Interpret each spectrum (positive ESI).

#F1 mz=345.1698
131.048: 10 (C9H7O+)
159.043: 10 (C10H7O2+)
173.059: 6 (C11H9O2+)
175.039: 5 (C10H7O3+)
187.038: 12 (C11H7O3+)
189.053: 37 (C11H9O3+)
201.054: 15 (C12H9O3+)
243.101: 100 (C15H15O3+)
244.105: 19
343.167: 7
345.172: 6
Which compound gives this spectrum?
Ion C20H25O5+, likely [M+H]+ of C20H24O5; structure open. Class: Coumarins and derivatives. (p = 0.95). It comes off at 429 s.
Chance of each structure for C20H24O5 [M+H]+: C=C(C)C(COC(=O)CC(C)C)c1c(OC)ccc2ccc(=O)oc12: 0.07 | COc1ccc2ccc(=O)oc2c1CC=C(C)COC(=O)CC(C)C: 0.05 | none of these: 0.88

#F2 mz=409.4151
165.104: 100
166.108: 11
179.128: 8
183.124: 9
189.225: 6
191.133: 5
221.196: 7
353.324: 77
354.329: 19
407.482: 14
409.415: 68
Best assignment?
Not annotated. It comes off at 444 s.

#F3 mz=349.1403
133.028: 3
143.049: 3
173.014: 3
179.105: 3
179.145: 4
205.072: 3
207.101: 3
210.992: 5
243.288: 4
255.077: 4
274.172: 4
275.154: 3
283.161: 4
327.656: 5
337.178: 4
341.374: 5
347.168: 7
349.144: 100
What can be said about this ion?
Not annotated. It comes off at 450 s.

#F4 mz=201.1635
95.085: 14 (C7H11+)
105.067: 8
116.061: 7 (C9H8+•)
116.984: 8
117.073: 10
119.086: 18 (C9H11+)
128.061: 11
130.079: 8
131.086: 12 (C10H11+)
134.113: 8
135.947: 7
145.100: 28 (C11H13+)
147.117: 9 (C11H15+)
159.115: 41 (C12H15+)
173.132: 45 (C13H17+)
174.131: 8
181.114: 11
201.163: 100 (precursor)
Best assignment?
Composition C15H21+; not identified further. (p = 1.00). It comes off at 454 s.

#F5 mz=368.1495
256.059: 3 (C14H10NO4+)
280.060: 2 (C16H10NO4+)
294.075: 2 (C17H12NO4+)
298.071: 8 (C16H12NO5+)
310.070: 2 (C17H12NO5+)
310.109: 2
312.085: 3 (C17H14NO5+)
314.103: 2
320.094: 2
322.068: 2
323.077: 2
334.103: 2
335.116: 2 (C20H17NO4+•)
338.102: 17 (C19H16NO5+)
339.107: 2
352.115: 2 (C20H18NO5+)
353.127: 2 (C20H19NO5+•)
368.149: 100 (precursor)
Best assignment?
Ion C21H22NO5+, likely [M+H]+ of C21H21NO5; structure open. Class: Quinolines and derivatives. (p = 0.97). It comes off at 457 s.

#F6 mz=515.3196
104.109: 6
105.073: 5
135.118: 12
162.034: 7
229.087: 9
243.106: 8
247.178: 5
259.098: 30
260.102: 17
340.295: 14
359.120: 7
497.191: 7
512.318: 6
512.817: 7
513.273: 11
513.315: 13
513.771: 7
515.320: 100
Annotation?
No confident match or formula. It comes off at 458 s.

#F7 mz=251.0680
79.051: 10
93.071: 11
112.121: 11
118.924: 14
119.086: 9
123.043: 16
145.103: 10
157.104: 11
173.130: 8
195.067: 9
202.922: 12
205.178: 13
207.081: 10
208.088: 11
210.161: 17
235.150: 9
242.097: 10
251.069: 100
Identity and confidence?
Not annotated. It comes off at 459 s.

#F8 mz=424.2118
150.093: 12
161.132: 7 (C12H17+)
193.049: 11 (C10H9O4+)
194.050: 7
198.054: 6 (C12H8NO2+)
241.072: 18 (C14H11NO3+•)
268.058: 8 (C15H10NO4+)
269.065: 10
296.055: 24 (C16H10NO5+)
297.063: 20 (C16H11NO5+•)
298.063: 8
310.074: 10
312.086: 100 (C17H14NO5+)
313.092: 11
368.151: 94
369.159: 11
370.156: 8
424.213: 41 (precursor)
Which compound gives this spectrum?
Ion C25H30NO5+, likely [M+H]+ of C25H29NO5; structure open. (p = 0.95). It comes off at 489 s.
Chance of each structure for C25H29NO5 [M+H]+: COc1c(O)c(CC=C(C)C)c(O)c2c(=O)c3c(CC=C(C)C)ccc(O)c3n(C)c12: 0.13 | none of these: 0.87

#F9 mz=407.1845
153.018: 10 (C7H5O4+)
177.017: 11 (C9H5O4+)
177.054: 6 (C10H9O3+)
219.065: 99 (C12H11O4+)
220.068: 20
333.113: 7
351.122: 13 (C21H19O5+)
407.186: 100 (precursor)
Which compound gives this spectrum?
Ion C25H27O5+, likely [M+H]+ of C25H26O5; structure open. (p = 0.96). It comes off at 507 s.
Chance of each structure for C25H26O5 [M+H]+: CC(C)=CCc1cccc(C2CC(=O)c3c(O)cc4c(c3O2)C=CC(C)(C)O4)c1O: 0.08 | CC(C)=CCc1cc(C2CC(=O)c3c(O)cc4c(c3O2)C=CC(C)(C)O4)ccc1O: 0.05 | none of these: 0.87

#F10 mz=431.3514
123.082: 5
151.074: 100 (C9H11O2+)
152.076: 16
203.182: 4
429.298: 10
431.353: 7 (precursor)
Which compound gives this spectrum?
Composition C28H47O3+; not identified further. (p = 0.92). It comes off at 540 s.

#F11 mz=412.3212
121.022: 14
121.064: 100 (C8H9O+)
121.101: 9 (C9H13+)
150.093: 7
151.075: 11 (C9H11O2+)
152.108: 33
186.050: 9
242.117: 23 (C15H16NO2+)
251.072: 18
257.008: 9
275.134: 8
296.079: 7
302.215: 7
339.130: 11
344.185: 20
348.128: 7
393.121: 7
412.320: 67 (precursor)
What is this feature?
Composition C27H42NO2+; not identified further. (p = 0.99). It comes off at 549 s.

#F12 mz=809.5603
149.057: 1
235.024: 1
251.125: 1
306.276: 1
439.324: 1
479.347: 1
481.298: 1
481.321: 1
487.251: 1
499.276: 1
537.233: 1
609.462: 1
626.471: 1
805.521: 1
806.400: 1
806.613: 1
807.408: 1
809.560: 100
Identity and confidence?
Unknown. It comes off at 557 s.

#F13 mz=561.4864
83.085: 26 (C6H11+)
97.100: 31 (C7H13+)
109.100: 17 (C8H13+)
111.115: 26 (C8H15+)
125.132: 29 (C9H17+)
135.116: 14 (C10H15+)
151.109: 12
153.127: 18 (C10H17O+)
179.144: 14
185.152: 12 (C11H21O2+)
193.160: 13
245.225: 43 (C18H29+)
263.234: 100 (C18H31O+)
264.242: 22
281.077: 29
281.245: 13 (C18H33O2+)
559.408: 22
561.487: 57 (precursor)
Annotation?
Composition C36H65O4+; not identified further. (p = 1.00). It comes off at 568 s.

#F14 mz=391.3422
83.085: 10 (C6H11+)
85.099: 12
87.046: 6
89.059: 82
90.061: 11
99.117: 15 (C7H15+)
111.116: 7 (C8H15+)
133.086: 58
151.093: 10
177.112: 24
195.123: 100 (C8H19O5+)
196.128: 11
197.221: 10
349.141: 14
358.218: 6
389.120: 12
389.306: 7
391.342: 96 (precursor)
Best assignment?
Ion C22H47O5+, likely [M+H]+ of C22H46O5; structure open. Class: Organooxygen compounds. (p = 0.94). It comes off at 570 s.
Chance of each structure for C22H46O5 [M+H]+: 2-[2-[2-(2-tetradecoxyethoxy)ethoxy]ethoxy]ethanol, CCCCCCCCCCCCCCOCCOCCOCCOCCO: 0.48 | none of these: 0.52

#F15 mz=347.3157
85.099: 9
89.058: 100
97.064: 5 (C6H9O+)
99.121: 8
103.074: 6 (C5H11O2+)
107.070: 9 (C4H11O3+)
133.087: 25
151.096: 72 (C6H15O4+)
169.190: 5
244.180: 5
257.167: 5
301.059: 5
305.141: 8
312.116: 8
328.279: 5
336.199: 5
345.280: 8
347.319: 24
Which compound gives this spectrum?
Ion C20H43O4+, likely [M+H]+ of C20H42O4; structure open. Class: Organooxygen compounds. (p = 0.94). It comes off at 571 s.
Chance of each structure for C20H42O4 [M+H]+: 2-[2-(2-tetradecoxyethoxy)ethoxy]ethanol, CCCCCCCCCCCCCCOCCOCCOCCO: 0.43 | none of these: 0.57

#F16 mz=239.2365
79.051: 14
81.070: 83 (C6H9+)
82.071: 11
83.084: 29 (C6H11+)
84.086: 9
85.101: 93 (C6H13+)
95.085: 100 (C7H11+)
96.088: 9
97.102: 36
109.101: 30 (C8H13+)
110.109: 16
123.097: 11
123.120: 15
125.133: 8 (C9H17+)
127.146: 8
137.131: 36 (C10H17+)
151.147: 10 (C11H19+)
239.240: 21
What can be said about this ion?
Composition C16H31O+; not identified further. Class: Fatty Acyls. (p = 1.00). It comes off at 596 s.

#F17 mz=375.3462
85.093: 10
85.111: 7
89.059: 62
111.115: 9
127.149: 11
133.043: 8
133.084: 33
141.166: 7
151.096: 100 (C6H15O4+)
152.101: 12
159.119: 8
169.193: 13 (C12H25+)
225.255: 14 (C16H33+)
261.256: 8 (C19H33+)
297.123: 9
311.952: 9
373.275: 10
375.346: 23 (precursor)
Best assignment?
Ion C22H47O4+, likely [M+H]+ of C22H46O4; structure open. (p = 0.95). It comes off at 635 s.
Chance of each structure for C22H46O4 [M+H]+: 2-[2-(2-hexadecoxyethoxy)ethoxy]ethanol, CCCCCCCCCCCCCCCCOCCOCCOCCO: 0.38 | 2-[2-(2-hexadecan-6-yloxyethoxy)ethoxy]ethanol, CCCCCCCCCCC(CCCCC)OCCOCCOCCO: 0.04 | 2-[2-[2-(2-hexyldecoxy)ethoxy]ethoxy]ethanol, CCCCCCCCC(CCCCCC)COCCOCCOCCO: 0.03 | 2-(3-hexadecoxy-2-methoxypropoxy)ethanol, CCCCCCCCCCCCCCCCOCC(COCCO)OC: 0.03 | none of these: 0.52

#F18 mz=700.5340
236.239: 12
248.237: 100 (C17H30N+)
249.237: 17
250.249: 13
262.253: 92 (C18H32N+)
263.257: 30
280.264: 10 (C18H34NO+)
502.459: 47 (C33H60NO2+)
503.464: 10
504.477: 17 (C33H62NO2+)
520.471: 66 (C33H62NO3+)
521.476: 36
528.501: 10
575.502: 11 (C37H67O4+)
576.524: 9
682.526: 94 (C39H72NO8+)
683.532: 46
684.534: 12
Identity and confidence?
[M+H]+ of HexCer 33:2;O3, C39H73NO9. (p = 0.95). It comes off at 665 s.

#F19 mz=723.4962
81.070: 15 (C6H9+)
93.070: 6 (C7H9+)
95.084: 8
97.100: 5 (C7H13+)
107.084: 9 (C8H11+)
119.084: 6 (C9H11+)
121.103: 8
133.100: 7 (C10H13+)
135.119: 7
155.009: 7 (C3H8O5P+)
183.043: 6 (C12H7O2+)
337.281: 7
597.486: 100
598.490: 39
599.501: 21 (C39H67O4+)
600.514: 12
720.493: 5
723.501: 18
What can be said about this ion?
Ion C41H72O8P+, likely [M+H]+ of C41H71O8P; structure open. (p = 0.92). It comes off at 669 s.
Chance of each structure for C41H71O8P [M+H]+: CCC=CCC=CCC=CCCCCCCCC(=O)OC(COC(=O)CCCCCCCC=CCC=CCCCCC)COP(=O)(O)OCC: 0.47 | none of these: 0.53

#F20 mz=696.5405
99.078: 5
250.256: 7
262.253: 100 (C18H32N+)
263.254: 21
264.266: 11 (C18H34N+)
280.260: 8 (C18H34NO+)
365.153: 5
467.379: 7
516.477: 27 (C34H62NO2+)
517.476: 8 (C38H61+)
534.491: 13
535.504: 5 (C35H67O3+)
573.484: 5 (C37H65O4+)
693.448: 16
693.497: 11
693.619: 6
693.782: 6
696.540: 78 (precursor)
Best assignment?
Ion C40H74NO8+, likely [M+H]+ of C40H73NO8; structure open. Class: Sphingolipids. (p = 0.98). It comes off at 690 s.

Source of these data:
Species: Citrus sinensis
Acquired on: maXis 4G
Preparation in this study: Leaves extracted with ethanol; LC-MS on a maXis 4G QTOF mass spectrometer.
Material: leaf
Extract: ethanol
Method: maXis 4G LC-MS
Project: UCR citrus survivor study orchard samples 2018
